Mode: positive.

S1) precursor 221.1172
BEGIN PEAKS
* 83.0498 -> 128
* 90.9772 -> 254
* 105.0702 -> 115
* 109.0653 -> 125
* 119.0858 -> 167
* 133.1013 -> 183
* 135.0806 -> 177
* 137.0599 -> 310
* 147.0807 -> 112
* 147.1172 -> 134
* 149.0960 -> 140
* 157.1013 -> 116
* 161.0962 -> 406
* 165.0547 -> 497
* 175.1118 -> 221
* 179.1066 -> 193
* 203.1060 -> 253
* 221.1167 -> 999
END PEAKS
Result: The ion is C13H17O3+. Retention time: 13.8 min.
Annotated peaks: m/z 83.0498 C5H7O+; m/z 105.0702 C8H9+; m/z 109.0653 C7H9O+; m/z 119.0858 C9H11+; m/z 137.0599 C8H9O2+ loss of C5H8O; m/z 147.0807 C10H11O+ loss of C3H6O2; m/z 147.1172 C11H15+ loss of C2H2O3; m/z 157.1013 C12H13+ loss of CH2O2 + H2O; m/z 161.0962 C11H13O+ loss of C2H4O2; m/z 165.0547 C9H9O3+ loss of C4H8; m/z 175.1118 C12H15O+ loss of CH2O2; m/z 179.1066 C11H15O2+ loss of C2H2O; m/z 203.1060 C13H15O2+ loss of H2O; m/z 221.1167 C13H17O3+ precursor

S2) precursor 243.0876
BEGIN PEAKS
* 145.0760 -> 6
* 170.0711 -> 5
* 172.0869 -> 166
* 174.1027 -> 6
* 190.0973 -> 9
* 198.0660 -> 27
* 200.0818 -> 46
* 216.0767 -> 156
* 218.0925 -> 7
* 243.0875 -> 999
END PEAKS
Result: Putatively lumichrome (C12H10N4O2, [M+H]+): Cc1cc2nc3[nH]c(=O)[nH]c(=O)c3nc2cc1C. Compound class: Pteridines and derivatives. Retention time: 13.8 min.
Annotated peaks: m/z 172.0869 C10H10N3+ loss of C2HNO2; m/z 198.0660 C11H8N3O+ loss of CH3NO; m/z 200.0818 C11H10N3O+ loss of HNCO; m/z 216.0767 C11H10N3O2+ loss of HCN; m/z 243.0875 C12H11N4O2+ precursor

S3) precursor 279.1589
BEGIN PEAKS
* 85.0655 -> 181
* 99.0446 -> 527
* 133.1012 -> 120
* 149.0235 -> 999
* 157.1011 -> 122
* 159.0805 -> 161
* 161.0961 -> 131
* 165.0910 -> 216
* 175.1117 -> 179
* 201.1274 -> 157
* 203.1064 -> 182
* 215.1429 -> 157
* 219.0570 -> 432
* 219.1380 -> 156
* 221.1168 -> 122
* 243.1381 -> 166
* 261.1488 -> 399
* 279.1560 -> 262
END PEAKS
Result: Likely formula C16H22O4 ([M+H]+, ion C16H23O4+). Retention time: 13.8 min.
Chance of each structure for C16H22O4 [M+H]+: C=C1C(=O)CC2C1CC(=O)C(C)=CCCC(C)(O)C2O, p=6%; Dibutyl phthalate, CCCCOC(=O)c1ccccc1C(=O)OCCCC, p=4%; other, p=90%
Annotated peaks: m/z 85.0655 C5H9O+; m/z 99.0446 C5H7O2+; m/z 149.0235 C8H5O3+; m/z 157.1011 C12H13+; m/z 159.0805 C11H11O+; m/z 161.0961 C11H13O+; m/z 165.0910 C10H13O2+; m/z 175.1117 C12H15O+; m/z 201.1274 C14H17O+ loss of C2H6O3; m/z 203.1064 C13H15O2+ loss of C3H8O2; m/z 215.1429 C15H19O+ loss of CH2O2 + H2O; m/z 219.1380 C14H19O2+ loss of C2H4O2; m/z 221.1168 C13H17O3+ loss of C3H6O; m/z 243.1381 C16H19O2+ loss of 2 H2O; m/z 261.1488 C16H21O3+ loss of H2O

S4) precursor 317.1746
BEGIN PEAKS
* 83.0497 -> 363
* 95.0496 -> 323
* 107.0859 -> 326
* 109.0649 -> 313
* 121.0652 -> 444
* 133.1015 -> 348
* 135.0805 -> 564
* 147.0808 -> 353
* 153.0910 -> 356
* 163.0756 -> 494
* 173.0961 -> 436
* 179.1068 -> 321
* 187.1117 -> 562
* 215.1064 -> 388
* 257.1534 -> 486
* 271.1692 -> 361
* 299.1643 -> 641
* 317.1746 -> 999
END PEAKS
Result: Likely formula C19H24O4 ([M+H]+, ion C19H25O4+). Retention time: 13.8 min.
Chance of each structure for C19H24O4 [M+H]+: CC12CC(=O)C3C(CCC4=CC(=O)CCC43C)C1CC(O)C2=O, p=5%; C=C(C)C1CCC2=CC(CC(C)(O)Cc3ccc(o3)C1)OC2=O, p=5%; CC12CC(=O)C3C(CCC45OC4C(=O)CCC35C)C1CCC2=O, p=5%; other, p=85%
Annotated peaks: m/z 83.0497 C5H7O+; m/z 95.0496 C6H7O+; m/z 107.0859 C8H11+; m/z 109.0649 C7H9O+; m/z 121.0652 C8H9O+; m/z 147.0808 C10H11O+; m/z 153.0910 C9H13O2+; m/z 163.0756 C10H11O2+; m/z 173.0961 C12H13O+; m/z 179.1068 C11H15O2+; m/z 187.1117 C13H15O+; m/z 215.1064 C14H15O2+; m/z 257.1534 C17H21O2+ loss of C2H4O2; m/z 271.1692 C18H23O2+ loss of CH2O2; m/z 299.1643 C19H23O3+ loss of H2O; m/z 317.1746 C19H25O4+ precursor

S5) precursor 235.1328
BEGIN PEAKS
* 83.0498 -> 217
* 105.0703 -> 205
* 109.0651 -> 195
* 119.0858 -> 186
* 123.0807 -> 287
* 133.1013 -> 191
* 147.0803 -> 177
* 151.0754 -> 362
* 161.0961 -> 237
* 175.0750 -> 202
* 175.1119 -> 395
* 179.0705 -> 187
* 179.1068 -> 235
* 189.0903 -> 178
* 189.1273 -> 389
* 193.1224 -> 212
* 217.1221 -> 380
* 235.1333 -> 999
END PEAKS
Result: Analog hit: artemisinin | CC1CCC2C(C)C(=O)OC3OC4(C)CCC1C32OO4 | [M+H-2H2O]+ | delta -12.0000 | -C. 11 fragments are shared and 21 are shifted. That gives C14H19O3+. The scaffold is a hypothesis. Retention time: 13.8 min.
Annotated peaks: m/z 83.0498 C5H7O+; m/z 105.0703 C8H9+; m/z 109.0651 C7H9O+; m/z 119.0858 C9H11+; m/z 147.0803 C10H11O+ loss of C4H8O2; m/z 151.0754 C9H11O2+ loss of C5H8O; m/z 161.0961 C11H13O+ loss of C3H6O2; m/z 175.1119 C12H15O+ loss of C2H4O2; m/z 179.1068 C11H15O2+ loss of C3H4O; m/z 189.0903 C12H13O2+ loss of C2H6O; m/z 189.1273 C13H17O+ loss of CH2O2; m/z 193.1224 C12H17O2+ loss of C2H2O; m/z 217.1221 C14H17O2+ loss of H2O; m/z 235.1333 C14H19O3+ precursor

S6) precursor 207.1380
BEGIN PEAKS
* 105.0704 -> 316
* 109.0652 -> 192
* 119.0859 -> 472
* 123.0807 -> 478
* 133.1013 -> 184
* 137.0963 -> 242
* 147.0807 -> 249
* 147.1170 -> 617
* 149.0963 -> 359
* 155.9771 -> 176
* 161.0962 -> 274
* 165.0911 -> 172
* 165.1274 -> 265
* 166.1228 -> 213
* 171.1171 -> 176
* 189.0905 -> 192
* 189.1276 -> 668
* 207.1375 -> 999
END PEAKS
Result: The ion is C13H19O2+. Retention time: 13.8 min.
Annotated peaks: m/z 105.0704 C8H9+; m/z 109.0652 C7H9O+ loss of C6H10O; m/z 119.0859 C9H11+ loss of C4H8O2; m/z 137.0963 C9H13O+ loss of C4H6O; m/z 147.0807 C10H11O+ loss of C3H8O; m/z 147.1170 C11H15+ loss of C2H4O2; m/z 161.0962 C11H13O+ loss of C2H6O; m/z 165.0911 C10H13O2+ loss of C3H6; m/z 165.1274 C11H17O+ loss of C2H2O; m/z 171.1171 C13H15+ loss of 2 H2O; m/z 189.1276 C13H17O+ loss of H2O; m/z 207.1375 C13H19O2+ precursor

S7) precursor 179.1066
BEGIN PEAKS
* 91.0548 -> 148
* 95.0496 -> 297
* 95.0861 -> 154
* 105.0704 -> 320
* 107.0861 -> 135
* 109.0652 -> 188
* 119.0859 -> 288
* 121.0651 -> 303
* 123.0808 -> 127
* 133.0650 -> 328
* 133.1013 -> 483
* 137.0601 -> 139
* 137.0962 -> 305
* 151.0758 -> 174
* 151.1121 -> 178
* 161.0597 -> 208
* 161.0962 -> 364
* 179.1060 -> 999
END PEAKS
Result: The ion is C11H15O2+. Retention time: 13.8 min.
Annotated peaks: m/z 91.0548 C7H7+ loss of C4H8O2; m/z 95.0496 C6H7O+ loss of C5H8O; m/z 95.0861 C7H11+ loss of C4H4O2; m/z 105.0704 C8H9+ loss of C3H6O2; m/z 107.0861 C8H11+ loss of C3H4O2; m/z 109.0652 C7H9O+ loss of C4H6O; m/z 119.0859 C9H11+ loss of C2H4O2; m/z 121.0651 C8H9O+ loss of C3H6O; m/z 133.0650 C9H9O+ loss of C2H6O; m/z 137.0601 C8H9O2+ loss of C3H6; m/z 137.0962 C9H13O+ loss of C2H2O; m/z 151.0758 C9H11O2+ loss of C2H4; m/z 151.1121 C10H15O+ loss of CO; m/z 161.0962 C11H13O+ loss of H2O; m/z 179.1060 C11H15O2+ precursor

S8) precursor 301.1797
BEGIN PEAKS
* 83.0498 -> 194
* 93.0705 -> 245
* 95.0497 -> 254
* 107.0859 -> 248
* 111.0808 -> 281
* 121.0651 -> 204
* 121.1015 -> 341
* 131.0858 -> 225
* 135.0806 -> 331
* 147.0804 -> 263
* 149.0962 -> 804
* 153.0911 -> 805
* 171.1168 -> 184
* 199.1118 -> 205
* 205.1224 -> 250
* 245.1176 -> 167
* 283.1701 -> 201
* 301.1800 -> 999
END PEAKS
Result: The ion is C19H25O3+. Retention time: 13.8 min.
Annotated peaks: m/z 83.0498 C5H7O+; m/z 93.0705 C7H9+; m/z 95.0497 C6H7O+; m/z 107.0859 C8H11+; m/z 111.0808 C7H11O+; m/z 121.0651 C8H9O+; m/z 131.0858 C10H11+; m/z 147.0804 C10H11O+; m/z 153.0911 C9H13O2+; m/z 171.1168 C13H15+; m/z 199.1118 C14H15O+; m/z 205.1224 C13H17O2+ loss of C6H8O; m/z 245.1176 C15H17O3+ loss of C4H8; m/z 283.1701 C19H23O2+ loss of H2O; m/z 301.1800 C19H25O3+ precursor

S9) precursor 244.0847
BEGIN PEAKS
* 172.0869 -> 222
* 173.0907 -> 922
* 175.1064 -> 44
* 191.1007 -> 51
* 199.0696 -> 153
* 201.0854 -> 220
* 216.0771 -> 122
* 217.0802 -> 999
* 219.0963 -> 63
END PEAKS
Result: No annotation. Retention time: 13.8 min.

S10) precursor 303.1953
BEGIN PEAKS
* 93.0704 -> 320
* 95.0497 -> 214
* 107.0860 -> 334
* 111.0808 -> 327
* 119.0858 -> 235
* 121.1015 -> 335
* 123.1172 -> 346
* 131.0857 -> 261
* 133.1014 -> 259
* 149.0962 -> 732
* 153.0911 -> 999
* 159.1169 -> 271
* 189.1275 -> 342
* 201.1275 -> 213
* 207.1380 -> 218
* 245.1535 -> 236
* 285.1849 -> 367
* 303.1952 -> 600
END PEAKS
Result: The ion is C19H27O3+. Retention time: 13.8 min.
Annotated peaks: m/z 93.0704 C7H9+; m/z 95.0497 C6H7O+; m/z 107.0860 C8H11+; m/z 111.0808 C7H11O+; m/z 119.0858 C9H11+; m/z 123.1172 C9H15+; m/z 131.0857 C10H11+; m/z 153.0911 C9H13O2+; m/z 159.1169 C12H15+; m/z 189.1275 C13H17O+; m/z 201.1275 C14H17O+; m/z 207.1380 C13H19O2+ loss of C6H8O; m/z 245.1535 C16H21O2+ loss of C3H6O; m/z 285.1849 C19H25O2+ loss of H2O; m/z 303.1952 C19H27O3+ precursor

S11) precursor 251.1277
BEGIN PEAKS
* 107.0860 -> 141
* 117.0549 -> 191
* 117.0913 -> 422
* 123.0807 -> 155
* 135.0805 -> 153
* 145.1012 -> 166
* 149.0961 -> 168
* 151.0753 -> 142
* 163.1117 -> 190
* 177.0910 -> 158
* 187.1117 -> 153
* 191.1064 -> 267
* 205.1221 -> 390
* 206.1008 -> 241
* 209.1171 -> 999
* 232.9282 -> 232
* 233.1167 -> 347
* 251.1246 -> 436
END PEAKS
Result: Likely formula C14H18O4 ([M+H]+, ion C14H19O4+). Retention time: 13.9 min.
Annotated peaks: m/z 107.0860 C8H11+; m/z 117.0549 C5H9O3+; m/z 117.0913 C6H13O2+; m/z 151.0753 C9H11O2+; m/z 163.1117 C11H15O+ loss of C3H4O3; m/z 177.0910 C11H13O2+ loss of C3H6O2; m/z 187.1117 C13H15O+ loss of CH2O2 + H2O; m/z 191.1064 C12H15O2+ loss of C2H4O2; m/z 205.1221 C13H17O2+ loss of CH2O2; m/z 209.1171 C12H17O3+ loss of C2H2O; m/z 233.1167 C14H17O3+ loss of H2O

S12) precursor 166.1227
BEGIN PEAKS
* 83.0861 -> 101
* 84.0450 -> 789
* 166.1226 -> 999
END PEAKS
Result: The ion is C10H16NO+. Retention time: 13.9 min.
Annotated peaks: m/z 83.0861 C6H11+ loss of C4H5NO; m/z 84.0450 C4H6NO+ loss of C6H10; m/z 166.1226 C10H16NO+ precursor

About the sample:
Study organism: Bacillariophyta
Acquired on: Q Exactive
Study design: The design appears to include several culture groups (coded 1, 2 and C) with blanks and a pooled QC.
Preparation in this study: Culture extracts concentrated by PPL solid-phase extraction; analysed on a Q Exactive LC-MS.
Extract: PPL solid-phase extraction
Dataset: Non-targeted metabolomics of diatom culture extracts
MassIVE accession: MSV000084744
